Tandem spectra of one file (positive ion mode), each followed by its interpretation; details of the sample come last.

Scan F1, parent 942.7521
201.164 Th / 8 C15H21+
203.179 Th / 7 C15H23+
267.211 Th / 7 C20H27+
269.227 Th / 7 C20H29+
285.222 Th / 9 C20H29O+
287.237 Th / 7 C20H31O+
337.274 Th / 30 C21H37O3+
339.289 Th / 13 C21H39O3+
597.487 Th / 94 C39H65O4+
621.486 Th / 102 C41H65O4+
623.502 Th / 153 C41H67O4+
643.469 Th / 11 C43H63O4+
645.486 Th / 38 C43H65O4+
647.503 Th / 33 C43H67O4+
649.517 Th / 7 C43H69O4+
925.725 Th / 62 C61H97O6+ (NH3 lost)
939.759 Th / 12
942.751 Th / 1000 C61H100NO6+ precursor
Identity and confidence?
Lipid: TG 58:11 (C61H96O6, [M+NH4]+). Retention 9.8 min.

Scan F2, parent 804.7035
284.295 Th / 70 C18H38NO+
504.517 Th / 67 C34H66NO+
505.428 Th / 172 C32H57O4+
507.440 Th / 201 C32H59O4+
509.457 Th / 98 C32H61O4+
519.440 Th / 81 C33H59O4+
522.523 Th / 1000 C34H68NO2+
531.438 Th / 64
533.454 Th / 194 C34H61O4+
540.534 Th / 349 C34H70NO3+
545.455 Th / 159 C35H61O4+
547.472 Th / 201 C35H63O4+
559.472 Th / 80 C36H63O4+
561.485 Th / 110 C36H65O4+
573.488 Th / 69 C37H65O4+
575.499 Th / 165
589.521 Th / 99 C38H69O4+
603.530 Th / 172
744.621 Th / 95
786.669 Th / 86
786.771 Th / 350
804.694 Th / 371
Which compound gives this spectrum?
The ion is C50H94NO6+. Likely class: Glycerolipids. Retention 9.8 min.

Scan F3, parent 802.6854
184.074 Th / 52
264.270 Th / 62 C18H34N+
493.423 Th / 19 C31H57O4+
502.498 Th / 47 C34H64NO+
503.410 Th / 46 C32H55O4+
505.426 Th / 47 C32H57O4+
520.510 Th / 44 C34H66NO2+
522.521 Th / 78
529.426 Th / 19 C34H57O4+
538.525 Th / 29
545.452 Th / 24
546.520 Th / 20
547.474 Th / 143 C35H63O4+
559.481 Th / 22
573.488 Th / 34 C37H65O4+
575.501 Th / 62 C37H67O4+
587.498 Th / 25
601.520 Th / 161 C39H69O4+
784.580 Th / 48
784.754 Th / 353
785.661 Th / 27 C50H89O6+ (NH3 lost)
802.689 Th / 1000 C50H92NO6+ precursor
What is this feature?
Level 3: TG 47:4 | C50H88O6 | [M+NH4]+. Retention 9.6 min.

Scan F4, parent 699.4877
579.536 Th / 207 C35H72NaO4+
579.570 Th / 14
601.515 Th / 289 C37H70NaO4+ (H3PO4 lost)
699.490 Th / 1000 C37H73NaO8P+ precursor
What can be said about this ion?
Ion C37H73NaO8P+, likely [M+Na]+ of C37H73O8P; structure open. Likely class: Glycerophospholipids. Retention 9.1 min.

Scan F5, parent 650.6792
268.302 Th / 44 C18H38N+
282.316 Th / 138 C19H40N+
296.331 Th / 69 C20H42N+
300.324 Th / 37
368.391 Th / 65 C24H50NO+
382.406 Th / 31 C25H52NO+
632.669 Th / 344 C43H86NO+ (H2O lost)
650.682 Th / 1000 C43H88NO2+ precursor
Identity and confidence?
Ion C43H88NO2+, likely [M+H]+ of C43H87NO2; structure open. Retention 9.4 min.
Chance of each structure for C43H87NO2 [M+H]+: CCCCCCCCCCCCCCCCCCCCCCCC(=O)NC(CC)C(O)CCCCCCCCCCCCCCC (in silico) (0.08); CCCCCCCCCCCCCCCCCCCCCCCC(=O)NC(C)C(O)CCCCCCCCCCCCCCCC (in silico) (0.07); none of these (0.85)

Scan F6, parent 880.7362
149.132 Th / 10 C11H17+
197.080 Th / 105 C10H13O4+
203.178 Th / 8
237.114 Th / 11
287.237 Th / 8 C20H31O+
339.288 Th / 18 C21H39O3+
535.470 Th / 109 C34H63O4+
559.472 Th / 38 C36H63O4+
561.485 Th / 27 C36H65O4+
563.489 Th / 8
575.499 Th / 18
607.471 Th / 9 C40H63O4+
609.484 Th / 21
621.483 Th / 25
623.496 Th / 24 C40H65NO4+•
625.516 Th / 101 C41H69O4+
845.687 Th / 13
862.798 Th / 18
863.693 Th / 135
877.736 Th / 12
877.951 Th / 8
880.731 Th / 1000 C56H98NO6+ precursor
Identity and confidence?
triacylglycerol; TG 53:7; C56H94O6; [M+NH4]+. Only the total of carbons and double bonds is known. Retention 9.9 min.

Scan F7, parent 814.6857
184.074 Th / 50
337.275 Th / 13 C21H37O3+
515.411 Th / 23 C33H55O4+
517.424 Th / 149 C33H57O4+
519.442 Th / 55 C33H59O4+
521.455 Th / 29 C33H61O4+
543.440 Th / 40 C35H59O4+
545.452 Th / 10
547.477 Th / 10 C35H63O4+
569.455 Th / 9 C37H61O4+
571.469 Th / 25 C37H63O4+
573.490 Th / 61 C37H65O4+
575.505 Th / 21 C37H67O4+
597.491 Th / 15 C39H65O4+
599.501 Th / 201 C39H67O4+
601.521 Th / 36 C39H69O4+
603.534 Th / 51 C39H71O4+
779.651 Th / 11 C51H87O5+ (H2O + NH3 lost)
796.548 Th / 17
797.665 Th / 68 C51H89O6+ (NH3 lost)
812.108 Th / 9
814.691 Th / 1000 C51H92NO6+ precursor
What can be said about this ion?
[M+NH4]+ of TG 48:5, C51H88O6 (rule-based lipid annotation). Sum composition; the individual chains are not resolved. Retention 9.5 min.

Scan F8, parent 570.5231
142.160 Th / 166
165.091 Th / 676 C10H13O2+
205.124 Th / 40 C13H17O2+
429.359 Th / 54
429.376 Th / 69 C29H49O2+
570.524 Th / 1000 C38H68NO2+ precursor
What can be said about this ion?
The ion is C38H68NO2+. Retention 9.2 min.

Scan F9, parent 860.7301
549.486 Th / 1000 C35H65O4+
551.502 Th / 118 C35H67O4+
577.515 Th / 98
843.708 Th / 168 C53H95O7+ (NH3 lost)
860.728 Th / 904 C53H98NO7+ precursor
What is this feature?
Ion C53H98NO7+, likely [M+NH4]+ of C53H94O7; structure open. Retention 9.7 min.

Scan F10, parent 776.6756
264.271 Th / 85
477.393 Th / 60 C30H53O4+
479.408 Th / 116 C30H55O4+
479.436 Th / 33
502.491 Th / 85
503.406 Th / 142
505.426 Th / 69 C32H57O4+
520.514 Th / 78
521.452 Th / 55
522.524 Th / 82 C34H68NO2+
547.476 Th / 32 C35H63O4+
549.477 Th / 39
563.507 Th / 31 C36H67O4+
575.503 Th / 621 C37H67O4+
716.464 Th / 74
758.738 Th / 592
776.675 Th / 1000 C48H90NO6+ precursor
Which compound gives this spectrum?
triacylglycerol; TG 45:3; C48H86O6; [M+NH4]+. Retention 9.6 min.

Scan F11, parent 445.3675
137.062 Th / 31
139.076 Th / 93 C8H11O2+
147.064 Th / 23
151.076 Th / 24 C9H11O2+
163.148 Th / 23 C12H19+
165.090 Th / 42 C10H13O2+
193.087 Th / 34 C11H13O3+
195.120 Th / 20
203.103 Th / 20
231.142 Th / 26
249.190 Th / 22
273.195 Th / 23
289.288 Th / 87 C21H37+
307.299 Th / 132 C21H39O+
341.015 Th / 62
385.338 Th / 55
399.368 Th / 43
403.354 Th / 60
417.375 Th / 124 C28H49O2+ (CO lost)
427.355 Th / 146 C29H47O2+ (H2O lost)
429.085 Th / 29
445.366 Th / 1000 C29H49O3+ precursor
What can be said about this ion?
The ion is C29H49O3+. Retention 10.1 min.

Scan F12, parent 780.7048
184.075 Th / 54 C12H10NO+
481.423 Th / 92 C30H57O4+
493.422 Th / 28
495.435 Th / 19
495.448 Th / 25
507.441 Th / 152 C32H59O4+
509.455 Th / 126 C32H61O4+
521.458 Th / 146 C33H61O4+
521.492 Th / 18 C34H65O3+
523.474 Th / 53 C33H63O4+
535.467 Th / 122
537.486 Th / 46 C34H65O4+
549.491 Th / 77 C35H65O4+
563.502 Th / 79 C36H67O4+
565.520 Th / 21 C36H69O4+
577.529 Th / 20
591.524 Th / 26 C37H69NO4+•
597.479 Th / 50
721.467 Th / 32
745.618 Th / 45
778.240 Th / 16
780.699 Th / 1000
What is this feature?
Level 4: C48H94NO6+. Retention 9.9 min.

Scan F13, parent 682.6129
297.242 Th / 104 C18H33O3+
369.350 Th / 1000 C27H45+
665.586 Th / 66 C45H77O3+ (NH3 lost)
682.612 Th / 252 C45H80NO3+ precursor
Which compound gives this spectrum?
Lipid CE 18:2;O (C45H76O3, [M+NH4]+); chains and positions are not fixed. Retention 9.6 min.

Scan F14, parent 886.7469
551.500 Th / 45
575.502 Th / 680 C37H67O4+
577.518 Th / 802 C37H69O4+
599.505 Th / 52 C39H67O4+
613.479 Th / 50 C39H65O5+
851.706 Th / 36
869.721 Th / 231 C55H97O7+ (NH3 lost)
886.747 Th / 1000 C55H100NO7+ precursor
Annotation?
Tentative composition C55H100NO7+. Retention 9.8 min.

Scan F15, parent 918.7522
311.240 Th / 28 C22H31O+
337.275 Th / 24 C21H37O3+
573.486 Th / 342 C37H65O4+
597.486 Th / 87 C39H65O4+
599.502 Th / 103 C39H67O4+
621.487 Th / 127 C41H65O4+
623.501 Th / 46 C41H67O4+
647.502 Th / 97 C43H67O4+
901.723 Th / 118 C59H97O6+ (NH3 lost)
915.827 Th / 17
918.750 Th / 1000 C59H100NO6+ precursor
Annotation?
triacylglycerol; TG 56:9; C59H96O6; [M+NH4]+. Sum composition; the individual chains are not resolved. Retention 9.8 min.

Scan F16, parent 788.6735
184.073 Th / 120
185.077 Th / 12
489.394 Th / 44 C31H53O4+
491.408 Th / 113 C31H55O4+
493.425 Th / 48 C31H57O4+
506.488 Th / 24 C37H62+•
508.507 Th / 22 C33H66NO2+
515.410 Th / 26 C33H55O4+
517.424 Th / 103 C33H57O4+
543.442 Th / 20 C35H59O4+
545.456 Th / 22 C35H61O4+
547.479 Th / 35
571.477 Th / 15 C37H63O4+
573.488 Th / 215 C37H65O4+
575.505 Th / 29 C37H67O4+
599.502 Th / 13 C39H67O4+
601.521 Th / 104 C39H69O4+
753.639 Th / 19 C49H85O5+ (H2O + NH3 lost)
770.737 Th / 14
771.654 Th / 58 C49H87O6+ (NH3 lost)
786.233 Th / 15
788.673 Th / 1000 C49H90NO6+ precursor
Identity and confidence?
[M+NH4]+ of TG 46:4, C49H86O6 (rule-based lipid annotation). Sum composition; the individual chains are not resolved. Retention 9.4 min.

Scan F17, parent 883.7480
59.065 Th / 37
135.118 Th / 11 C10H15+
261.222 Th / 16 C18H29O+
263.239 Th / 11
317.245 Th / 11 C16H33N2O4+
333.245 Th / 7 C21H33O3+
571.471 Th / 183
573.490 Th / 176 C37H65O4+
577.505 Th / 10
578.530 Th / 8 C40H68NO+
589.518 Th / 24
597.489 Th / 134
599.494 Th / 22
601.517 Th / 10
689.581 Th / 19 C42H77N2O5+
823.526 Th / 17
833.698 Th / 23
883.746 Th / 1000 C55H99N2O6+ precursor
Annotation?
The ion is C55H99N2O6+. This ion alone may not settle the call. Retention 9.8 min.

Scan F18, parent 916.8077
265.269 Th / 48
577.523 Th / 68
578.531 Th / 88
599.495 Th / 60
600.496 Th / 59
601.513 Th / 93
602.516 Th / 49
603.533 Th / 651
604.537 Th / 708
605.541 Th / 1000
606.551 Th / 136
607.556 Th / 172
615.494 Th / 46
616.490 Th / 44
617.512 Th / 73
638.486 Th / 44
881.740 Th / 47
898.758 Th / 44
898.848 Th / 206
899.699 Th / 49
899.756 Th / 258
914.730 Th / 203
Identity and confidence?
Unknown. Retention 10.1 min.

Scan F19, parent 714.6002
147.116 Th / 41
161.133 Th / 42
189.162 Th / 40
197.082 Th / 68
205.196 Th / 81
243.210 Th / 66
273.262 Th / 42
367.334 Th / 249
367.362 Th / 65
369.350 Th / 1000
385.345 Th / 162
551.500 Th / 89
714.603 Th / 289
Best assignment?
Not annotated. Retention 10.0 min.

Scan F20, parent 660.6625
252.268 Th / 18 C17H34N+
264.269 Th / 240 C18H34N+
280.301 Th / 13 C19H38N+
282.278 Th / 39 C18H36NO+
292.299 Th / 118 C20H38N+
310.312 Th / 25 C20H40NO+
630.653 Th / 25 C43H84NO+ (CH2O lost)
642.656 Th / 82 C44H84NO+ (H2O lost)
658.586 Th / 13
660.664 Th / 1000 C44H86NO2+ precursor
What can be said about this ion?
The ion is C44H86NO2+. Retention 9.3 min.

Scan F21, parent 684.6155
165.095 Th / 16
313.280 Th / 12
383.313 Th / 50
411.346 Th / 286 C25H47O4+
439.375 Th / 196
467.408 Th / 216 C29H55O4+
495.439 Th / 75 C31H59O4+
523.472 Th / 146 C33H63O4+
523.507 Th / 12 C34H67O3+
551.476 Th / 12
551.497 Th / 62
580.537 Th / 55
649.604 Th / 36
684.612 Th / 1000 C41H82NO6+ precursor
What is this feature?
[M+NH4]+ of TG 38:0, C41H78O6 (rule-based lipid annotation). Sum composition; the individual chains are not resolved. Retention 9.1 min.

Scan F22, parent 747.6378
58.888 Th / 8
59.063 Th / 88
69.050 Th / 10
184.075 Th / 74 C12H10NO+
369.350 Th / 11
395.395 Th / 28
687.560 Th / 91
687.573 Th / 56 C40H80O6P+ (C2H8N2 lost)
687.585 Th / 31 C39H80N2O5P+ (C3H8O lost)
689.572 Th / 41
712.624 Th / 19
745.252 Th / 29
747.637 Th / 1000 C42H88N2O6P+ precursor
Identity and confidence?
Lipid: SM 37:0;O2 (C42H87N2O6P, [M+H]+). Retention 9.3 min.

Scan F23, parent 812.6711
184.074 Th / 102 C9H12O4+•
491.410 Th / 71 C31H55O4+
493.430 Th / 22 C34H55NO+•
508.503 Th / 16 C37H64+•
513.390 Th / 21
515.412 Th / 29 C33H55O4+
517.427 Th / 21 C33H57O4+
541.426 Th / 28 C35H57O4+
545.451 Th / 13
547.464 Th / 16 C34H61NO4+•
567.496 Th / 14 C35H67O5+
569.457 Th / 30 C37H61O4+
573.490 Th / 90 C37H65O4+
575.504 Th / 46 C37H67O4+
597.485 Th / 17 C39H65O4+
597.503 Th / 17
599.504 Th / 66 C39H67O4+
601.518 Th / 72 C39H69O4+
625.503 Th / 14 C40H67NO4+•
627.533 Th / 24 C41H71O4+
795.643 Th / 65
812.671 Th / 1000 C51H90NO6+ precursor
Best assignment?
Formula only (level 4): ion C51H90NO6+; adduct uncertain. Retention 9.4 min.

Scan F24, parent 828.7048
184.074 Th / 23
221.188 Th / 15
264.271 Th / 17
507.438 Th / 21 C32H59O4+
509.450 Th / 21
529.423 Th / 26 C34H57O4+
531.441 Th / 52 C34H59O4+
533.456 Th / 26 C34H61O4+
543.439 Th / 17 C35H59O4+
548.536 Th / 24
557.456 Th / 33 C36H61O4+
561.485 Th / 29 C36H65O4+
571.474 Th / 34 C37H63O4+
573.486 Th / 370 C37H65O4+
575.500 Th / 21
599.505 Th / 31 C39H67O4+
601.518 Th / 44 C39H69O4+
769.472 Th / 29
810.766 Th / 127
811.680 Th / 64 C52H91O6+ (NH3 lost)
821.658 Th / 42
828.702 Th / 1000 C52H94NO6+ precursor
What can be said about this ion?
Level 3: TG 49:5 | C52H90O6 | [M+NH4]+. Sum composition; the individual chains are not resolved. Retention 9.7 min.

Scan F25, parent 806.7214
184.073 Th / 76 C9H12O4+•
507.440 Th / 108 C32H59O4+
509.454 Th / 232 C32H61O4+
519.440 Th / 29 C33H59O4+
521.454 Th / 68 C33H61O4+
522.524 Th / 53 C34H68NO2+
533.457 Th / 141 C34H61O4+
535.471 Th / 167 C34H63O4+
537.479 Th / 14
540.533 Th / 21 C34H70NO3+
547.468 Th / 214
549.485 Th / 85 C35H65O4+
550.554 Th / 38 C36H72NO2+
561.485 Th / 167 C36H65O4+
563.503 Th / 72 C36H67O4+
575.501 Th / 74 C37H67O4+
577.512 Th / 43
589.515 Th / 26
591.537 Th / 17 C38H71O4+
788.779 Th / 39
789.696 Th / 18 C50H93O6+ (NH3 lost)
806.721 Th / 1000 C50H96NO6+ precursor
What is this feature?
The ion is best explained as C50H96NO6+. Retention 10.0 min.

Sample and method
Organism: Homo sapiens
Method: QTOF positive mode
Material: plasma
Data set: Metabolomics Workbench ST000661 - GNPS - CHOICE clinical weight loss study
